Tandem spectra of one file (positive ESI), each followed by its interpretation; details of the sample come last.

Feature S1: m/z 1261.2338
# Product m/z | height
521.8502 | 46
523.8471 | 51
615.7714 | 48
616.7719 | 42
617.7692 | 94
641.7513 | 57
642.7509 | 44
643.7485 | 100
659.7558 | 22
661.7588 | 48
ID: No confident match or formula. tR 61.9 min.

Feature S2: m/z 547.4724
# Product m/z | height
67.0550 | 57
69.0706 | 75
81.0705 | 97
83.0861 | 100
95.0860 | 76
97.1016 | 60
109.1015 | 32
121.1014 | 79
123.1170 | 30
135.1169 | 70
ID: C35H63O4+; most likely C35H64O5 as [M+H-H2O]+. No structure assigned. Class: Glycerolipids. tR 62.7 min.
Peak formulas, by exact mass: 67.0550 C5H7+ | 69.0706 C5H9+ | 81.0705 C6H9+ | 83.0861 C6H11+ | 95.0860 C7H11+ | 97.1016 C7H13+ | 109.1015 C8H13+ | 121.1014 C9H13+ | 123.1170 C9H15+ | 135.1169 C10H15+

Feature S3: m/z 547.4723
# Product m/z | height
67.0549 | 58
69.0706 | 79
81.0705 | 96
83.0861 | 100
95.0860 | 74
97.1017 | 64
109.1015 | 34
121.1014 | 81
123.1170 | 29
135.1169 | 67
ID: Ion formula C35H63O4+; adduct and structure open. Class: Glycerolipids. tR 61.5 min.
Peak formulas, by exact mass: 67.0549 C5H7+ | 69.0706 C5H9+ | 81.0705 C6H9+ | 83.0861 C6H11+ | 95.0860 C7H11+ | 97.1017 C7H13+ | 109.1015 C8H13+ | 121.1014 C9H13+ | 123.1170 C9H15+ | 135.1169 C10H15+

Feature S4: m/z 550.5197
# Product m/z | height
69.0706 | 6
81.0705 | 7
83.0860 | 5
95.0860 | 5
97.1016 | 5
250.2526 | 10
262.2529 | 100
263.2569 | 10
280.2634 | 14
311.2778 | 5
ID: C35H68NO3+; most likely C35H67NO3 as [M+H]+. No structure assigned. Class: Fatty Acyls. tR 62.7 min.
Peak formulas, by exact mass: 69.0706 C5H9+ | 81.0705 C6H9+ | 83.0860 C6H11+ | 95.0860 C7H11+ | 97.1016 C7H13+ | 262.2529 C18H32N+ | 280.2634 C18H34NO+

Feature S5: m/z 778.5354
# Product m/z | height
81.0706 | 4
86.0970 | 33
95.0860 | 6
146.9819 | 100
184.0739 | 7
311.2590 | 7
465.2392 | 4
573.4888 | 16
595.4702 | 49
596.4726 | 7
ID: C42H78NNaO8P+; most likely C42H78NO8P as [M+Na]+. No structure assigned. Class: Glycerophospholipids. tR 61.6 min.
Peak formulas, by exact mass: 86.0970 C5H12N+ | 95.0860 C7H11+ | 146.9819 C2H5NaO4P+ | 311.2590 C19H35O3+

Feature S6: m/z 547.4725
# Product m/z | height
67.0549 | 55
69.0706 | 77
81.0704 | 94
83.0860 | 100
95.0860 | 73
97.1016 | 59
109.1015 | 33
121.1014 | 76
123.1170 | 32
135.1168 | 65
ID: C35H63O4+; most likely C35H64O5 as [M+H-H2O]+. No structure assigned. Class: Glycerolipids. tR 61.9 min.
Peak formulas, by exact mass: 67.0549 C5H7+ | 69.0706 C5H9+ | 81.0704 C6H9+ | 83.0860 C6H11+ | 95.0860 C7H11+ | 97.1016 C7H13+ | 109.1015 C8H13+ | 121.1014 C9H13+ | 123.1170 C9H15+ | 135.1168 C10H15+

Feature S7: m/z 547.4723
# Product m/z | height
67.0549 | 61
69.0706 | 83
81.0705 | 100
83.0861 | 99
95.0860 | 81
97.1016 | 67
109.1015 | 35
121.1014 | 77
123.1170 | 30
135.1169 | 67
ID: C35H63O4+; most likely C35H64O5 as [M+H-H2O]+. No structure assigned. Class: Glycerolipids. tR 61.4 min.
Peak formulas, by exact mass: 67.0549 C5H7+ | 69.0706 C5H9+ | 81.0705 C6H9+ | 83.0861 C6H11+ | 95.0860 C7H11+ | 97.1016 C7H13+ | 109.1015 C8H13+ | 121.1014 C9H13+ | 123.1170 C9H15+ | 135.1169 C10H15+

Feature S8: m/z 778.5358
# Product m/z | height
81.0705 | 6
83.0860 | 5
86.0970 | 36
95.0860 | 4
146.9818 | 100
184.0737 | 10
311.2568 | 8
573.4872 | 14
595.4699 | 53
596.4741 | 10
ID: C42H78NNaO8P+; most likely C42H78NO8P as [M+Na]+. No structure assigned. Class: Glycerophospholipids. tR 62.1 min.
Peak formulas, by exact mass: 81.0705 C6H9+ | 83.0860 C6H11+ | 86.0970 C5H12N+ | 95.0860 C7H11+ | 146.9818 C2H5NaO4P+ | 311.2568 C17H36NaO3+ | 573.4872 C35H66NaO4+

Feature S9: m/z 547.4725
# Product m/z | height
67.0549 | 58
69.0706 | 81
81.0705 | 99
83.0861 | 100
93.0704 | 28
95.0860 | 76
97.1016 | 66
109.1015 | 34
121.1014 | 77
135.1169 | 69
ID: Ion formula C35H63O4+; adduct and structure open. Class: Glycerolipids. tR 61.8 min.
Peak formulas, by exact mass: 67.0549 C5H7+ | 69.0706 C5H9+ | 81.0705 C6H9+ | 83.0861 C6H11+ | 93.0704 C7H9+ | 95.0860 C7H11+ | 97.1016 C7H13+ | 109.1015 C8H13+ | 121.1014 C9H13+ | 135.1169 C10H15+

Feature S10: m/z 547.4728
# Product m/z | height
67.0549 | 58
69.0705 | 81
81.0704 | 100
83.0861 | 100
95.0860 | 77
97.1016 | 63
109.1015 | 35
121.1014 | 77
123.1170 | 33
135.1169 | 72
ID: C35H63O4+; most likely C35H64O5 as [M+H-H2O]+. No structure assigned. Class: Glycerolipids. tR 62.0 min.
Peak formulas, by exact mass: 67.0549 C5H7+ | 69.0705 C5H9+ | 81.0704 C6H9+ | 83.0861 C6H11+ | 95.0860 C7H11+ | 97.1016 C7H13+ | 109.1015 C8H13+ | 121.1014 C9H13+ | 123.1170 C9H15+ | 135.1169 C10H15+

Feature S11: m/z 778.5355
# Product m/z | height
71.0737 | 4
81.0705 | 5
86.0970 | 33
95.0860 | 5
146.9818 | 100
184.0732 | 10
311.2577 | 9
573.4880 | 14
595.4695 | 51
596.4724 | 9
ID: C42H78NNaO8P+; most likely C42H78NO8P as [M+Na]+. No structure assigned. Class: Glycerophospholipids. tR 62.2 min.
Peak formulas, by exact mass: 81.0705 C6H9+ | 86.0970 C5H12N+ | 95.0860 C7H11+ | 146.9818 C2H5NaO4P+ | 311.2577 C17H36NaO3+

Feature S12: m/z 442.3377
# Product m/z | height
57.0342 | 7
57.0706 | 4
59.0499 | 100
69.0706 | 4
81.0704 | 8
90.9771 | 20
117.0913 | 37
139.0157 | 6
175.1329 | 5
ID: [M+NH4]+ of C21H44O8: PPG (7), CC(O)COC(C)COC(C)COC(C)COC(C)COC(C)COC(C)CO, or an isomer much like it. Class: Organooxygen compounds. tR 62.7 min.
Peak formulas, by exact mass: 57.0342 C3H5O+ | 57.0706 C4H9+ | 59.0499 C3H7O+ | 69.0706 C5H9+ | 81.0704 C6H9+ | 117.0913 C6H13O2+ | 175.1329 C9H19O3+
Ranked candidates for C21H44O8 [M+NH4]+: PPG (7), CC(O)COC(C)COC(C)COC(C)COC(C)COC(C)COC(C)CO (33%) | CC(O)COCC(C)OCC(C)OCC(C)OCC(C)OCC(C)OCC(C)O (6%) | something else (61%)

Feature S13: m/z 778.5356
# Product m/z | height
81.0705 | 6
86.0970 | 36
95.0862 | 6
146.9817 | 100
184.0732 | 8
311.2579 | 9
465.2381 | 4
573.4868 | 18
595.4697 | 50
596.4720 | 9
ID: C42H78NNaO8P+; most likely C42H78NO8P as [M+Na]+. No structure assigned. Class: Glycerophospholipids. tR 61.7 min.
Peak formulas, by exact mass: 81.0705 C6H9+ | 86.0970 C5H12N+ | 95.0862 C7H11+ | 146.9817 C2H5NaO4P+ | 573.4868 C35H66NaO4+

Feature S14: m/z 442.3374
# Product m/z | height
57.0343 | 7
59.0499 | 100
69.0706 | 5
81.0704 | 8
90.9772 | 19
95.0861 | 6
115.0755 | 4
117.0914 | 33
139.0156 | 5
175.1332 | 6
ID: [M+NH4]+ of C21H44O8: PPG (7), CC(O)COC(C)COC(C)COC(C)COC(C)COC(C)COC(C)CO, or an isomer much like it. Class: Organooxygen compounds. tR 61.8 min.
Peak formulas, by exact mass: 57.0343 C3H5O+ | 59.0499 C3H7O+ | 69.0706 C5H9+ | 81.0704 C6H9+ | 95.0861 C7H11+ | 117.0914 C6H13O2+ | 175.1332 C9H19O3+
Ranked candidates for C21H44O8 [M+NH4]+: PPG (7), CC(O)COC(C)COC(C)COC(C)COC(C)COC(C)COC(C)CO (34%) | CC(O)COCC(C)OCC(C)OCC(C)OCC(C)OCC(C)OCC(C)O (6%) | something else (60%)

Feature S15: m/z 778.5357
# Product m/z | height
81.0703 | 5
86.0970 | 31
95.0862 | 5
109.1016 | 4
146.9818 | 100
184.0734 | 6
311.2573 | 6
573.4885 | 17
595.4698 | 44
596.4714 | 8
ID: C42H78NNaO8P+; most likely C42H78NO8P as [M+Na]+. No structure assigned. Class: Glycerophospholipids. tR 61.4 min.
Peak formulas, by exact mass: 81.0703 C6H9+ | 86.0970 C5H12N+ | 95.0862 C7H11+ | 146.9818 C2H5NaO4P+ | 311.2573 C17H36NaO3+

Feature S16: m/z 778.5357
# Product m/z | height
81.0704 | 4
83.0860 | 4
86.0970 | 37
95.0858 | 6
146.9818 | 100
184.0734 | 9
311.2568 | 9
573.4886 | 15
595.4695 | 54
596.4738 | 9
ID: C42H78NNaO8P+; most likely C42H78NO8P as [M+Na]+. No structure assigned. Class: Glycerophospholipids. tR 62.4 min.
Peak formulas, by exact mass: 81.0704 C6H9+ | 86.0970 C5H12N+ | 95.0858 C7H11+ | 146.9818 C2H5NaO4P+ | 311.2568 C17H36NaO3+

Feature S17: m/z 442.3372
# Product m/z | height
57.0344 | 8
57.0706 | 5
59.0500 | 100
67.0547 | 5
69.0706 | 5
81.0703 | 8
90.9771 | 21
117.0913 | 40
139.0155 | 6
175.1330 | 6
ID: [M+NH4]+ of C21H44O8: PPG (7), CC(O)COC(C)COC(C)COC(C)COC(C)COC(C)COC(C)CO, or an isomer much like it. Class: Organooxygen compounds. tR 61.4 min.
Peak formulas, by exact mass: 57.0344 C3H5O+ | 57.0706 C4H9+ | 59.0500 C3H7O+ | 67.0547 C5H7+ | 69.0706 C5H9+ | 81.0703 C6H9+ | 117.0913 C6H13O2+ | 175.1330 C9H19O3+
Ranked candidates for C21H44O8 [M+NH4]+: PPG (7), CC(O)COC(C)COC(C)COC(C)COC(C)COC(C)COC(C)CO (33%) | CC(O)COCC(C)OCC(C)OCC(C)OCC(C)OCC(C)OCC(C)O (6%) | something else (61%)

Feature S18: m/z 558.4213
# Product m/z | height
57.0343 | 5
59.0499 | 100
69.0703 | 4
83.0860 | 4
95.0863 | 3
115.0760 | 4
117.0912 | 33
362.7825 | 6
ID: [M+NH4]+ of C27H56O10: PPG (9), CC(O)COC(C)COC(C)COC(C)COC(C)COC(C)COC(C)COC(C)COC(C)CO, or an isomer much like it. Class: Organooxygen compounds. tR 61.6 min.
Peak formulas, by exact mass: 57.0343 C3H5O+ | 59.0499 C3H7O+ | 117.0912 C6H13O2+
Ranked candidates for C27H56O10 [M+NH4]+: PPG (9), CC(O)COC(C)COC(C)COC(C)COC(C)COC(C)COC(C)COC(C)COC(C)CO (48%) | something else (52%)

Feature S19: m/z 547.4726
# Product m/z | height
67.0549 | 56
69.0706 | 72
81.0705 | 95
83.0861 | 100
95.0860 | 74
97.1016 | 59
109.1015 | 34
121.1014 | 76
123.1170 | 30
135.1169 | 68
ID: C35H63O4+; most likely C35H64O5 as [M+H-H2O]+. No structure assigned. Class: Glycerolipids. tR 62.5 min.
Peak formulas, by exact mass: 67.0549 C5H7+ | 69.0706 C5H9+ | 81.0705 C6H9+ | 83.0861 C6H11+ | 95.0860 C7H11+ | 97.1016 C7H13+ | 109.1015 C8H13+ | 121.1014 C9H13+ | 123.1170 C9H15+ | 135.1169 C10H15+

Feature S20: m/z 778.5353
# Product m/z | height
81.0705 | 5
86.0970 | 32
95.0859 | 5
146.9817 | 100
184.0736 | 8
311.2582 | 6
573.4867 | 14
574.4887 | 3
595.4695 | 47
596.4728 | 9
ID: C42H78NNaO8P+; most likely C42H78NO8P as [M+Na]+. No structure assigned. Class: Glycerophospholipids. tR 61.5 min.
Peak formulas, by exact mass: 81.0705 C6H9+ | 86.0970 C5H12N+ | 95.0859 C7H11+ | 146.9817 C2H5NaO4P+ | 311.2582 C19H35O3+ | 573.4867 C35H66NaO4+

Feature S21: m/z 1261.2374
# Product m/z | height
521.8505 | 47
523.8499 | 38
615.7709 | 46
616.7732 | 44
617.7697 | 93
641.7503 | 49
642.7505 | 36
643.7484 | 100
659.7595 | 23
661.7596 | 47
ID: Unassigned. tR 61.5 min.

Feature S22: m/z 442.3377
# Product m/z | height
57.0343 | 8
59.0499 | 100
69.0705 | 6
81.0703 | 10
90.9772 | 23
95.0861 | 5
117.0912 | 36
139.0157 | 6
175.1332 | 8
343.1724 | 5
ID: [M+NH4]+ of C21H44O8: PPG (7), CC(O)COC(C)COC(C)COC(C)COC(C)COC(C)COC(C)CO, or an isomer much like it. Class: Organooxygen compounds. tR 61.6 min.
Peak formulas, by exact mass: 57.0343 C3H5O+ | 59.0499 C3H7O+ | 69.0705 C5H9+ | 81.0703 C6H9+ | 95.0861 C7H11+ | 117.0912 C6H13O2+ | 175.1332 C9H19O3+
Ranked candidates for C21H44O8 [M+NH4]+: PPG (7), CC(O)COC(C)COC(C)COC(C)COC(C)COC(C)COC(C)CO (33%) | CC(O)COCC(C)OCC(C)OCC(C)OCC(C)OCC(C)OCC(C)O (6%) | something else (61%)

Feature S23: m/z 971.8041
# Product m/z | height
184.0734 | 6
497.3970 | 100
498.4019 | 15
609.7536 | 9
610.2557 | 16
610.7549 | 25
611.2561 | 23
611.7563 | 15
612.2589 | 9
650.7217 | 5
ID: C62H108NaO6+; most likely C31H54O3 as [2M+Na]+. No structure assigned. Class: Fatty Acyls. Another ion of the same compound would help confirm this. tR 62.9 min.
Peak formulas, by exact mass: 497.3970 C31H54NaO3+

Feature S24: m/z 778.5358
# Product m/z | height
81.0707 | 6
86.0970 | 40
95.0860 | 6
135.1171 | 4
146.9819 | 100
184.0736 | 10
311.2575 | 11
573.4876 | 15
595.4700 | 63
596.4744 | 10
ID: C42H78NNaO8P+; most likely C42H78NO8P as [M+Na]+. No structure assigned. Class: Glycerophospholipids. tR 62.3 min.
Peak formulas, by exact mass: 81.0707 C6H9+ | 86.0970 C5H12N+ | 95.0860 C7H11+ | 135.1171 C10H15+ | 146.9819 C2H5NaO4P+ | 311.2575 C17H36NaO3+ | 573.4876 C35H66NaO4+

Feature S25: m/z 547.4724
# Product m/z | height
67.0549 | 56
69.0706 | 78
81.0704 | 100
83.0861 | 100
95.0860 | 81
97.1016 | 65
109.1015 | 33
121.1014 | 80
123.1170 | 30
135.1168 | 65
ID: C35H63O4+; most likely C35H64O5 as [M+H-H2O]+. No structure assigned. Class: Glycerolipids. tR 61.6 min.
Peak formulas, by exact mass: 67.0549 C5H7+ | 69.0706 C5H9+ | 81.0704 C6H9+ | 83.0861 C6H11+ | 95.0860 C7H11+ | 97.1016 C7H13+ | 109.1015 C8H13+ | 121.1014 C9H13+ | 123.1170 C9H15+ | 135.1168 C10H15+

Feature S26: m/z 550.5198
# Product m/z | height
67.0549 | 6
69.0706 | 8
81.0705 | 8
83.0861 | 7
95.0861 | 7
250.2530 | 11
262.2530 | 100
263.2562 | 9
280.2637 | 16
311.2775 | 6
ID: C35H68NO3+; most likely C35H67NO3 as [M+H]+. No structure assigned. Class: Fatty Acyls. tR 62.6 min.
Peak formulas, by exact mass: 67.0549 C5H7+ | 69.0706 C5H9+ | 81.0705 C6H9+ | 83.0861 C6H11+ | 95.0861 C7H11+ | 250.2530 C17H32N+ | 262.2530 C18H32N+ | 280.2637 C18H34NO+

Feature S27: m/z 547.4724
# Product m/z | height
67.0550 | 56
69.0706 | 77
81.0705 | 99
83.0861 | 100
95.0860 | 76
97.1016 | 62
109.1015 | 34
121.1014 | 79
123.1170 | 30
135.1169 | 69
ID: C35H63O4+; most likely C35H64O5 as [M+H-H2O]+. No structure assigned. Class: Glycerolipids. tR 62.9 min.
Peak formulas, by exact mass: 67.0550 C5H7+ | 69.0706 C5H9+ | 81.0705 C6H9+ | 83.0861 C6H11+ | 95.0860 C7H11+ | 97.1016 C7H13+ | 109.1015 C8H13+ | 121.1014 C9H13+ | 123.1170 C9H15+ | 135.1169 C10H15+

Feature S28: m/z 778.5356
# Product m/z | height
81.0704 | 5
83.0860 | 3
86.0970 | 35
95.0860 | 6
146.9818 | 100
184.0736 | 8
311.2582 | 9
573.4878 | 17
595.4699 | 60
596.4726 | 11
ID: C42H78NNaO8P+; most likely C42H78NO8P as [M+Na]+. No structure assigned. Class: Glycerophospholipids. tR 62.7 min.
Peak formulas, by exact mass: 81.0704 C6H9+ | 86.0970 C5H12N+ | 95.0860 C7H11+ | 146.9818 C2H5NaO4P+ | 311.2582 C19H35O3+ | 573.4878 C35H66NaO4+

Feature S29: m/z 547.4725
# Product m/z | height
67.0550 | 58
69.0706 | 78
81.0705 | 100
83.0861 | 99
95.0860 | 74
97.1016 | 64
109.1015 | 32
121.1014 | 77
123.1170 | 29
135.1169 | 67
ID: C35H63O4+; most likely C35H64O5 as [M+H-H2O]+. No structure assigned. Class: Glycerolipids. tR 62.2 min.
Peak formulas, by exact mass: 67.0550 C5H7+ | 69.0706 C5H9+ | 81.0705 C6H9+ | 83.0861 C6H11+ | 95.0860 C7H11+ | 97.1016 C7H13+ | 109.1015 C8H13+ | 121.1014 C9H13+ | 123.1170 C9H15+ | 135.1169 C10H15+

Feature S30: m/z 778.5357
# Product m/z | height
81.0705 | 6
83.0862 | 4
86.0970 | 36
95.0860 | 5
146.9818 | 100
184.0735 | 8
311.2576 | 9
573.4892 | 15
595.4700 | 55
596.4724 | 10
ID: C42H78NNaO8P+; most likely C42H78NO8P as [M+Na]+. No structure assigned. tR 62.5 min.
Peak formulas, by exact mass: 81.0705 C6H9+ | 83.0862 C6H11+ | 86.0970 C5H12N+ | 95.0860 C7H11+ | 146.9818 C2H5NaO4P+ | 311.2576 C17H36NaO3+ | 573.4892 C37H65O4+

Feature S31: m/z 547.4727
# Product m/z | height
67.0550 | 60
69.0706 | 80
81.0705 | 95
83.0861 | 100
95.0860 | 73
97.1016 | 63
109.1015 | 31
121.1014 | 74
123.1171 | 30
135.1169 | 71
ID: C35H63O4+; most likely C35H64O5 as [M+H-H2O]+. No structure assigned. Class: Glycerolipids. tR 62.2 min.
Peak formulas, by exact mass: 67.0550 C5H7+ | 69.0706 C5H9+ | 81.0705 C6H9+ | 83.0861 C6H11+ | 95.0860 C7H11+ | 97.1016 C7H13+ | 109.1015 C8H13+ | 121.1014 C9H13+ | 123.1171 C9H15+ | 135.1169 C10H15+

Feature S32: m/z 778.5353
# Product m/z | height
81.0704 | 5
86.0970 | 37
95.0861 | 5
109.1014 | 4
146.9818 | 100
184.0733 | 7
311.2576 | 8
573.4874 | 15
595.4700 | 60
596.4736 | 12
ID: C42H78NNaO8P+; most likely C42H78NO8P as [M+Na]+. No structure assigned. Class: Glycerophospholipids. tR 62.8 min.
Peak formulas, by exact mass: 81.0704 C6H9+ | 86.0970 C5H12N+ | 95.0861 C7H11+ | 146.9818 C2H5NaO4P+ | 311.2576 C17H36NaO3+ | 573.4874 C35H66NaO4+

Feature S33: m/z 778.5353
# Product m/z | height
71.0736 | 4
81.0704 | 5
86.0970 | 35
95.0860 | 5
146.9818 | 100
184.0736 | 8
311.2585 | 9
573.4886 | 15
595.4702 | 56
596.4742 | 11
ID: C42H78NNaO8P+; most likely C42H78NO8P as [M+Na]+. No structure assigned. Class: Glycerophospholipids. tR 62.5 min.
Peak formulas, by exact mass: 81.0704 C6H9+ | 86.0970 C5H12N+ | 95.0860 C7H11+ | 146.9818 C2H5NaO4P+ | 311.2585 C19H35O3+

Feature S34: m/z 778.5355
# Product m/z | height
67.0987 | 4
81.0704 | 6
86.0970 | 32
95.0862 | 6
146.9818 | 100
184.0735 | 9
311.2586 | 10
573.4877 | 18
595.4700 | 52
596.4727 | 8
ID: C42H78NNaO8P+; most likely C42H78NO8P as [M+Na]+. No structure assigned. tR 62.0 min.
Peak formulas, by exact mass: 81.0704 C6H9+ | 86.0970 C5H12N+ | 95.0862 C7H11+ | 146.9818 C2H5NaO4P+ | 311.2586 C19H35O3+ | 573.4877 C35H66NaO4+

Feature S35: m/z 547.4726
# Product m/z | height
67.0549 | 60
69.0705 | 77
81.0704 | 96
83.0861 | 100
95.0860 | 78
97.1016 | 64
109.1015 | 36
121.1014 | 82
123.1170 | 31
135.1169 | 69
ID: C35H63O4+; most likely C35H64O5 as [M+H-H2O]+. No structure assigned. Class: Glycerolipids. tR 62.3 min.
Peak formulas, by exact mass: 67.0549 C5H7+ | 69.0705 C5H9+ | 81.0704 C6H9+ | 83.0861 C6H11+ | 95.0860 C7H11+ | 97.1016 C7H13+ | 109.1015 C8H13+ | 121.1014 C9H13+ | 123.1170 C9H15+ | 135.1169 C10H15+

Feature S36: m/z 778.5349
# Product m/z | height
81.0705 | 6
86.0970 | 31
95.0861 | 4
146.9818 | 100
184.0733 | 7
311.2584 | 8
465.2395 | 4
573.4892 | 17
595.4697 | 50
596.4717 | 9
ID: C42H78NNaO8P+; most likely C42H78NO8P as [M+Na]+. No structure assigned. tR 61.8 min.
Peak formulas, by exact mass: 81.0705 C6H9+ | 86.0970 C5H12N+ | 95.0861 C7H11+ | 146.9818 C2H5NaO4P+ | 311.2584 C19H35O3+ | 465.2395 C23H39NaO6P+ | 573.4892 C37H65O4+

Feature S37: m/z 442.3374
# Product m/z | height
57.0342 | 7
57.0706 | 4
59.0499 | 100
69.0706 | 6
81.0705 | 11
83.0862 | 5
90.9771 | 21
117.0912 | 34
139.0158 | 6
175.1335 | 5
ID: [M+NH4]+ of C21H44O8: PPG (7), CC(O)COC(C)COC(C)COC(C)COC(C)COC(C)COC(C)CO, or an isomer much like it. tR 61.9 min.
Peak formulas, by exact mass: 57.0342 C3H5O+ | 57.0706 C4H9+ | 59.0499 C3H7O+ | 69.0706 C5H9+ | 81.0705 C6H9+ | 83.0862 C6H11+ | 117.0912 C6H13O2+ | 175.1335 C9H19O3+
Ranked candidates for C21H44O8 [M+NH4]+: PPG (7), CC(O)COC(C)COC(C)COC(C)COC(C)COC(C)COC(C)CO (33%) | CC(O)COCC(C)OCC(C)OCC(C)OCC(C)OCC(C)OCC(C)O (6%) | something else (61%)

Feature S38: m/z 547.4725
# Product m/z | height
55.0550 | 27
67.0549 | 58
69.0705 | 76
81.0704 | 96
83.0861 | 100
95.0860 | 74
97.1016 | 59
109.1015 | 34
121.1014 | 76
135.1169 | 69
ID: Ion formula C35H63O4+; adduct and structure open. Class: Glycerolipids. tR 62.8 min.
Peak formulas, by exact mass: 55.0550 C4H7+ | 67.0549 C5H7+ | 69.0705 C5H9+ | 81.0704 C6H9+ | 83.0861 C6H11+ | 95.0860 C7H11+ | 97.1016 C7H13+ | 109.1015 C8H13+ | 121.1014 C9H13+ | 135.1169 C10H15+

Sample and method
Sample origin: Bathymodiolus brooksi
Instrument: Q Exactive
Preparation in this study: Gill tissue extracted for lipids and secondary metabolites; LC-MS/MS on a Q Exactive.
This injection: material: gill tissue
Study: Bathymodiolus comp
Tags: metabolomics
